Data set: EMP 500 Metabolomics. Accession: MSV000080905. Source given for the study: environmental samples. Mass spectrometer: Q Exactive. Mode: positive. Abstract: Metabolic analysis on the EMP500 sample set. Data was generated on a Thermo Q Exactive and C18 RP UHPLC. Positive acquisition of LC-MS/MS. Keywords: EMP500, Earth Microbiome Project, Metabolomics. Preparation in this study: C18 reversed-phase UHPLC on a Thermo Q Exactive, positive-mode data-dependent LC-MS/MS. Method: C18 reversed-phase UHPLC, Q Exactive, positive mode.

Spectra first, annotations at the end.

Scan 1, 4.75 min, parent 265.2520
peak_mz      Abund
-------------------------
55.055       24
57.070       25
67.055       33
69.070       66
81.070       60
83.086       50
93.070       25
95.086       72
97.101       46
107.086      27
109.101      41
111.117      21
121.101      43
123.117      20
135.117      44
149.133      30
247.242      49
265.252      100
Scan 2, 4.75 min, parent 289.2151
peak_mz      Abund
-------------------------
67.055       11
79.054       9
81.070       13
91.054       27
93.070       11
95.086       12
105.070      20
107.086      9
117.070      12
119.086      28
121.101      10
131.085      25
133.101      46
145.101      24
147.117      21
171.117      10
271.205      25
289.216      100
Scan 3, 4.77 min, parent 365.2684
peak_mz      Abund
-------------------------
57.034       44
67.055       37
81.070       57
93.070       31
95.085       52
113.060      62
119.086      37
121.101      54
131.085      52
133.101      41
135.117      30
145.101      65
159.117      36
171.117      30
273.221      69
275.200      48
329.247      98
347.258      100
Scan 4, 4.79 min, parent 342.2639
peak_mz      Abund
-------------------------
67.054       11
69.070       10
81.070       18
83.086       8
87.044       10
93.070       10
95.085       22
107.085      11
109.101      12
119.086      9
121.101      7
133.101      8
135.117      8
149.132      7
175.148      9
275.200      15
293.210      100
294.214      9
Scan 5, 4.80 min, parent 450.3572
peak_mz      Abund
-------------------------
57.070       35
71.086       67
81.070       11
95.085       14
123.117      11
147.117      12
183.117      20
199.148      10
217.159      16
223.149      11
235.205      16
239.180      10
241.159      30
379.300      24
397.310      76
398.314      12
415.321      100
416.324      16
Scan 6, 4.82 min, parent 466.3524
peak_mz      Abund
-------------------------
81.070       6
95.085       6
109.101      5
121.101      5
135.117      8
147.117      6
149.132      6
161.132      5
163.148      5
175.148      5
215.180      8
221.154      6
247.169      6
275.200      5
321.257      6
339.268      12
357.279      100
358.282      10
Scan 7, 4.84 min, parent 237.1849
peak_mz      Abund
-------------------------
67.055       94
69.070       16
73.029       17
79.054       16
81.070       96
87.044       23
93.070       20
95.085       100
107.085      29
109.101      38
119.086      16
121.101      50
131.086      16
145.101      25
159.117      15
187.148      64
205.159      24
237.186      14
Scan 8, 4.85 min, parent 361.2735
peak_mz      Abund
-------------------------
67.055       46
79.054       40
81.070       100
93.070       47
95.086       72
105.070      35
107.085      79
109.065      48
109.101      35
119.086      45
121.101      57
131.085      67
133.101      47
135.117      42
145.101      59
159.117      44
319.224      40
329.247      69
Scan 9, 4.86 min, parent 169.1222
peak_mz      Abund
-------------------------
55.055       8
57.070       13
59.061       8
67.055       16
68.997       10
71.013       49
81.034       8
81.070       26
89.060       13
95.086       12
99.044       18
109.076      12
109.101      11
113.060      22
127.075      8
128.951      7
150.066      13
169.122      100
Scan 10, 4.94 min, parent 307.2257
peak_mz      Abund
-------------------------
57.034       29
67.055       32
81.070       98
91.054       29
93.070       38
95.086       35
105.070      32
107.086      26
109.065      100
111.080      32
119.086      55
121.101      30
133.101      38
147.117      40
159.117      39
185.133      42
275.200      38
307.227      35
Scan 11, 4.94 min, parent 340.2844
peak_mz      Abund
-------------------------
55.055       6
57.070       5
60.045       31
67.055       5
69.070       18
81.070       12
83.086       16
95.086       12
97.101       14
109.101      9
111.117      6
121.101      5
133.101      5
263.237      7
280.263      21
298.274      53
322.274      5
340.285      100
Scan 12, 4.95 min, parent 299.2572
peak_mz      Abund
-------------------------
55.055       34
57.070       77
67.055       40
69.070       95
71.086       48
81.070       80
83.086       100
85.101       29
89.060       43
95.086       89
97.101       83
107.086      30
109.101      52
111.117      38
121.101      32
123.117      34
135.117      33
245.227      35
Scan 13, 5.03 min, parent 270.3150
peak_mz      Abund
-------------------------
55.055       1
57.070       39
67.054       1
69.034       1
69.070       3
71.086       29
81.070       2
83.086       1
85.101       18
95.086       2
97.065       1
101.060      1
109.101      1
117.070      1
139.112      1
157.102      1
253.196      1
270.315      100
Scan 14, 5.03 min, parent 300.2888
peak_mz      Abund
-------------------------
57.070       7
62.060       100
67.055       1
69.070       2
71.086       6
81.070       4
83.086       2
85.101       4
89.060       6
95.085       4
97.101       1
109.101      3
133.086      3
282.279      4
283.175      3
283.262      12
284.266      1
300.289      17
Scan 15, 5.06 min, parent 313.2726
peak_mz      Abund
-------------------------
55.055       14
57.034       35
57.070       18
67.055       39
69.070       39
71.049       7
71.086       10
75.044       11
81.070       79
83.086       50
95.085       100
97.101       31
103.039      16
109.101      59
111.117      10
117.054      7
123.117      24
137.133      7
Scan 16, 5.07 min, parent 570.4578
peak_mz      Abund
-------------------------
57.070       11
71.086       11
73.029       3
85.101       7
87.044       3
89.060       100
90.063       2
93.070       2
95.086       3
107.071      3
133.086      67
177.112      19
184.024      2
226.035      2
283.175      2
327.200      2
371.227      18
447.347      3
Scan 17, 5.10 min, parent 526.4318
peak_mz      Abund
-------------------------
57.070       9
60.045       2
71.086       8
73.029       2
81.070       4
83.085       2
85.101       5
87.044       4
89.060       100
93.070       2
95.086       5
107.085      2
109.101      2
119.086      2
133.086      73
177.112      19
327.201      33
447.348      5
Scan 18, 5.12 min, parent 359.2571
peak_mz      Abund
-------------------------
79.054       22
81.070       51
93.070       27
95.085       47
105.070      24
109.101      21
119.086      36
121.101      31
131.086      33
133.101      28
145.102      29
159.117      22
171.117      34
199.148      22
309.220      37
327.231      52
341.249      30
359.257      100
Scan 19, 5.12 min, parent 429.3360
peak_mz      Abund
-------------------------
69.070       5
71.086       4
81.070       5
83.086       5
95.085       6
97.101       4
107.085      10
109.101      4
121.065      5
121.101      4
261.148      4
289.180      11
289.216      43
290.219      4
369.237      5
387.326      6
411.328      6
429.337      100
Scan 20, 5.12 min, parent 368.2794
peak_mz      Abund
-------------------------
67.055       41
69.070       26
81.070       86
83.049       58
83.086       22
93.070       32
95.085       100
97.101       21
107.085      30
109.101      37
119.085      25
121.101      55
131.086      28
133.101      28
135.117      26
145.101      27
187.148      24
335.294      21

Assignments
1 (265.2520): Ion formula C18H33O+; adduct and structure open. Likely class: Fatty Acyls.
Peak formulas, by exact mass: 55.055: C4H7+; 57.070: C4H9+; 67.055: C5H7+ (C13H26O lost); 69.070: C5H9+ (C13H24O lost); 81.070: C6H9+ (C12H24O lost); 83.086: C6H11+ (C12H22O lost); 93.070: C7H9+ (C11H24O lost); 95.086: C7H11+ (C11H22O lost); 97.101: C7H13+ (C11H20O lost); 107.086: C8H11+ (C10H22O lost); 109.101: C8H13+ (C10H20O lost); 111.117: C8H15+ (C10H18O lost); 123.117: C9H15+ (C9H18O lost); 135.117: C10H15+ (C8H18O lost); 149.133: C11H17+ (C7H16O lost); 247.242: C18H31+ (H2O lost); 265.252: C18H33O+ precursor
2 (289.2151): Ion formula C19H29O2+; adduct and structure open.
Peak formulas, by exact mass: 67.055: C5H7+; 79.054: C6H7+; 81.070: C6H9+; 91.054: C7H7+ (C12H22O2 lost); 93.070: C7H9+ (C12H20O2 lost); 95.086: C7H11+ (C12H18O2 lost); 105.070: C8H9+ (C11H20O2 lost); 107.086: C8H11+ (C11H18O2 lost); 117.070: C9H9+ (C10H20O2 lost); 119.086: C9H11+ (C10H18O2 lost); 131.085: C10H11+ (C9H18O2 lost); 133.101: C10H13+ (C9H16O2 lost); 145.101: C11H13+ (C8H16O2 lost); 147.117: C11H15+ (C8H14O2 lost); 171.117: C13H15+ (C6H14O2 lost); 271.205: C19H27O+ (H2O lost); 289.216: C19H29O2+ precursor
3 (365.2684): Ion formula C22H37O4+; adduct and structure open.
Peak formulas, by exact mass: 57.034: C3H5O+; 67.055: C5H7+; 81.070: C6H9+; 93.070: C7H9+; 95.085: C7H11+; 113.060: C6H9O2+; 119.086: C9H11+; 131.085: C10H11+; 133.101: C10H13+; 135.117: C10H15+; 145.101: C11H13+; 159.117: C12H15+; 171.117: C13H15+ (C9H22O4 lost); 273.221: C19H29O+ (C3H8O3 lost); 275.200: C18H27O2+ (C4H10O2 lost); 329.247: C22H33O2+ (2 H2O lost); 347.258: C22H35O3+ (H2O lost)
4 (342.2639): C19H36NO4+; most likely C19H32O4 as [M+NH4]+. No structure assigned.
Peak formulas, by exact mass: 67.054: C5H7+; 69.070: C5H9+; 81.070: C6H9+; 83.086: C6H11+; 87.044: C4H7O2+; 93.070: C7H9+; 95.085: C7H11+; 107.085: C8H11+; 109.101: C8H13+; 119.086: C9H11+; 133.101: C10H13+; 135.117: C10H15+; 149.132: C11H17+ (C8H19NO4 lost); 175.148: C13H19+ (C6H17NO4 lost); 275.200: C18H27O2+ (CH9NO2 lost); 293.210: C18H29O3+ (CH7NO lost)
5 (450.3572): C27H48NO4+; most likely C27H44O4 as [M+NH4]+. No structure assigned.
Peak formulas, by exact mass: 57.070: C4H9+; 71.086: C5H11+; 81.070: C6H9+; 95.085: C7H11+; 123.117: C9H15+; 147.117: C11H15+; 183.117: C14H15+; 199.148: C15H19+; 217.159: C15H21O+; 223.149: C17H19+; 235.205: C16H27O+; 239.180: C18H23+; 241.159: C17H21O+; 379.300: C27H39O+ (H9NO3 lost); 397.310: C27H41O2+ (2 H2O + NH3 lost); 415.321: C27H43O3+ (H2O + NH3 lost)
Candidates for C27H44O4 [M+NH4]+, with the chance of each: Calcitetrol, C=C1C(=CC=C2CCCC3(C)C2CCC3C(C)CCC(O)C(C)(C)O)CC(O)CC1O 0.19; Thornasterol A, CC(C)CC(=O)CC(C)(O)C1CCC2C3CC(O)C4CC(O)CCC4(C)C3=CCC21C 0.06; C=C1C(=CC=C2CCCC3(C)C2CCC3(O)C(C)CCCC(C)(C)O)CC(O)CC1O 0.04; CC(C)CC(=O)CC(C)C1CC(=O)C2C3CC(O)C4CC(O)CCC4(C)C3CCC12C 0.03; none of these 0.68
6 (466.3524): C27H48NO5+; most likely C27H44O5 as [M+NH4]+. No structure assigned. Likely class: Steroids and steroid derivatives.
Peak formulas, by exact mass: 81.070: C6H9+; 95.085: C7H11+; 109.101: C8H13+; 135.117: C10H15+; 147.117: C11H15+; 149.132: C11H17+; 161.132: C12H17+; 163.148: C12H19+; 175.148: C13H19+; 215.180: C16H23+; 221.154: C14H21O2+; 247.169: C16H23O2+; 275.200: C18H27O2+ (C9H21NO3 lost); 321.257: C24H33+ (C3H15NO5 lost); 339.268: C24H35O+ (C3H13NO4 lost); 357.279: C24H37O2+ (C3H11NO3 lost)
7 (237.1849): Ion formula C15H25O2+; adduct and structure open.
Peak formulas, by exact mass: 67.055: C5H7+ (C10H18O2 lost); 69.070: C5H9+ (C10H16O2 lost); 73.029: C3H5O2+ (C12H20 lost); 79.054: C6H7+ (C9H18O2 lost); 81.070: C6H9+ (C9H16O2 lost); 87.044: C4H7O2+ (C11H18 lost); 93.070: C7H9+ (C8H16O2 lost); 95.085: C7H11+ (C8H14O2 lost); 107.085: C8H11+ (C7H14O2 lost); 109.101: C8H13+ (C7H12O2 lost); 119.086: C9H11+ (C6H14O2 lost); 159.117: C12H15+ (C3H10O2 lost); 187.148: C14H19+ (CH6O2 lost); 205.159: C14H21O+ (CH4O lost); 237.186: C15H25O2+ precursor
8 (361.2735): Ion formula C23H37O3+; adduct and structure open.
Peak formulas, by exact mass: 67.055: C5H7+; 79.054: C6H7+; 81.070: C6H9+; 93.070: C7H9+; 95.086: C7H11+; 105.070: C8H9+; 107.085: C8H11+; 109.065: C7H9O+; 109.101: C8H13+; 119.086: C9H11+; 131.085: C10H11+; 133.101: C10H13+; 135.117: C10H15+; 145.101: C11H13+; 159.117: C12H15+; 329.247: C22H33O2+ (CH4O lost)
9 (169.1222): Ion formula C10H17O2+; adduct and structure open.
Peak formulas, by exact mass: 55.055: C4H7+ (C6H10O2 lost); 57.070: C4H9+ (C6H8O2 lost); 67.055: C5H7+ (C5H10O2 lost); 68.997: C3HO2+ (C7H16 lost); 71.013: C3H3O2+ (C7H14 lost); 81.034: C5H5O+ (C5H12O lost); 81.070: C6H9+ (C4H8O2 lost); 95.086: C7H11+ (C3H6O2 lost); 99.044: C5H7O2+ (C5H10 lost); 109.101: C8H13+ (C2H4O2 lost); 113.060: C6H9O2+ (C4H8 lost); 127.075: C7H11O2+ (C3H6 lost); 169.122: C10H17O2+ precursor
10 (307.2257): Ion formula C19H31O3+; adduct and structure open.
Peak formulas, by exact mass: 57.034: C3H5O+; 67.055: C5H7+; 81.070: C6H9+; 91.054: C7H7+; 93.070: C7H9+; 95.086: C7H11+; 105.070: C8H9+; 107.086: C8H11+; 109.065: C7H9O+ (C12H22O2 lost); 111.080: C7H11O+ (C12H20O2 lost); 119.086: C9H11+ (C10H20O3 lost); 133.101: C10H13+ (C9H18O3 lost); 147.117: C11H15+ (C8H16O3 lost); 159.117: C12H15+ (C7H16O3 lost); 275.200: C18H27O2+ (CH4O lost); 307.227: C19H31O3+ precursor
11 (340.2844): C20H38NO3+; most likely C20H37NO3 as [M+H]+. No structure assigned.
Peak formulas, by exact mass: 55.055: C4H7+; 57.070: C4H9+; 60.045: C2H6NO+; 67.055: C5H7+; 69.070: C5H9+; 81.070: C6H9+; 83.086: C6H11+; 95.086: C7H11+; 97.101: C7H13+; 109.101: C8H13+; 111.117: C8H15+; 133.101: C10H13+; 263.237: C18H31O+ (C2H7NO2 lost); 280.263: C18H34NO+ (C2H4O2 lost); 298.274: C18H36NO2+ (C2H2O lost); 322.274: C20H36NO2+ (H2O lost); 340.285: C20H38NO3+ precursor
12 (299.2572): Ion formula C18H35O3+; adduct and structure open.
Peak formulas, by exact mass: 55.055: C4H7+; 57.070: C4H9+; 67.055: C5H7+; 69.070: C5H9+; 71.086: C5H11+; 81.070: C6H9+; 83.086: C6H11+; 85.101: C6H13+; 95.086: C7H11+; 97.101: C7H13+; 107.086: C8H11+ (C10H24O3 lost); 109.101: C8H13+ (C10H22O3 lost); 111.117: C8H15+ (C10H20O3 lost); 123.117: C9H15+ (C9H20O3 lost); 135.117: C10H15+ (C8H20O3 lost); 245.227: C18H29+ (3 H2O lost)
13 (270.3150): Ion formula C18H40N+; adduct and structure open. Likely class: Organonitrogen compounds.
Peak formulas, by exact mass: 57.070: C4H9+; 69.070: C5H9+; 71.086: C5H11+ (C13H29N lost); 85.101: C6H13+ (C12H27N lost); 270.315: C18H40N+ precursor
14 (300.2888): Neutral formula C18H37NO2 ([M+H]+); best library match Palmitoylethanolamide, SMILES CCCCCCCCCCCCCCCC(=O)NCCO. Branching and double-bond position are not determined by this spectrum.
Peak formulas, by exact mass: 57.070: C4H9+; 62.060: C2H8NO+; 69.070: C5H9+; 71.086: C5H11+; 81.070: C6H9+; 83.086: C6H11+; 85.101: C6H13+; 95.085: C7H11+; 97.101: C7H13+; 109.101: C8H13+ (C10H25NO2 lost); 282.279: C18H36NO+ (H2O lost); 283.262: C18H35O2+ (NH3 lost); 300.289: C18H38NO2+ precursor
15 (313.2726): C19H37O3+; most likely C19H36O3 as [M+H]+. No structure assigned.
Peak formulas, by exact mass: 55.055: C4H7+; 57.034: C3H5O+; 57.070: C4H9+; 67.055: C5H7+; 69.070: C5H9+; 71.049: C4H7O+; 71.086: C5H11+; 75.044: C3H7O2+; 81.070: C6H9+; 83.086: C6H11+; 95.085: C7H11+; 97.101: C7H13+; 103.039: C4H7O3+; 109.101: C8H13+; 111.117: C8H15+; 117.054: C5H9O3+ (C14H28 lost); 123.117: C9H15+ (C10H22O3 lost); 137.133: C10H17+ (C9H20O3 lost)
16 (570.4578): C29H64NO9+; most likely C29H60O9 as [M+NH4]+. No structure assigned.
Peak formulas, by exact mass: 57.070: C4H9+; 71.086: C5H11+; 85.101: C6H13+; 89.060: C4H9O2+; 133.086: C6H13O3+; 177.112: C8H17O4+; 371.227: C16H35O9+ (C13H29N lost)
Candidates for C29H60O9 [M+NH4]+, with the chance of each: CCCCCCCCCCCC(C)OCCOCCOCCOCCOCCOCCOCCOCCO 0.26; CCCCCCCCCCCCCOCCOCCOCCOCCOCCOCCOCCOCCO 0.14; CCCCCCCCCCC(CC)OCCOCCOCCOCCOCCOCCOCCOCCO (in silico) 0.04; CCCCCCC(CCCCCC)OCCOCCOCCOCCOCCOCCOCCOCCO (in silico) 0.03; none of these 0.53
17 (526.4318): C27H60NO8+; most likely C27H56O8 as [M+NH4]+. No structure assigned.
Peak formulas, by exact mass: 57.070: C4H9+; 71.086: C5H11+; 85.101: C6H13+; 95.086: C7H11+; 327.201: C14H31O8+ (C13H29N lost)
Candidates for C27H56O8 [M+NH4]+, with the chance of each: CCCCCCCCCCCCCOCCOCCOCCOCCOCCOCCOCCO 0.19; CCCCCCCCCCCC(C)OCCOCCOCCOCCOCCOCCOCCO (in silico) 0.10; none of these 0.71
18 (359.2571): Ion formula C23H35O3+; adduct and structure open.
Peak formulas, by exact mass: 79.054: C6H7+; 81.070: C6H9+; 93.070: C7H9+; 95.085: C7H11+; 105.070: C8H9+; 109.101: C8H13+; 119.086: C9H11+; 131.086: C10H11+; 133.101: C10H13+; 145.102: C11H13+; 159.117: C12H15+; 171.117: C13H15+ (C10H20O3 lost); 199.148: C15H19+ (C8H16O3 lost); 309.220: C22H29O+ (CH6O2 lost); 327.231: C22H31O2+ (CH4O lost); 341.249: C23H33O2+ (H2O lost); 359.257: C23H35O3+ precursor
19 (429.3360): Ion formula C28H45O3+; adduct and structure open.
Peak formulas, by exact mass: 69.070: C5H9+; 71.086: C5H11+; 81.070: C6H9+; 83.086: C6H11+; 95.085: C7H11+; 97.101: C7H13+; 107.085: C8H11+; 109.101: C8H13+; 121.065: C8H9O+; 261.148: C16H21O3+ (C12H24 lost); 289.180: C18H25O3+ (C10H20 lost); 289.216: C19H29O2+ (C9H16O lost); 387.326: C26H43O2+ (C2H2O lost); 411.328: C28H43O2+ (H2O lost); 429.337: C28H45O3+ precursor
20 (368.2794): C21H38NO4+; most likely C21H34O4 as [M+NH4]+. No structure assigned.
Peak formulas, by exact mass: 67.055: C5H7+; 69.070: C5H9+; 81.070: C6H9+; 83.049: C5H7O+; 83.086: C6H11+; 93.070: C7H9+; 95.085: C7H11+; 97.101: C7H13+; 107.085: C8H11+; 109.101: C8H13+; 119.085: C9H11+; 131.086: C10H11+; 133.101: C10H13+; 135.117: C10H15+; 145.101: C11H13+; 187.148: C14H19+ (C7H19NO4 lost)
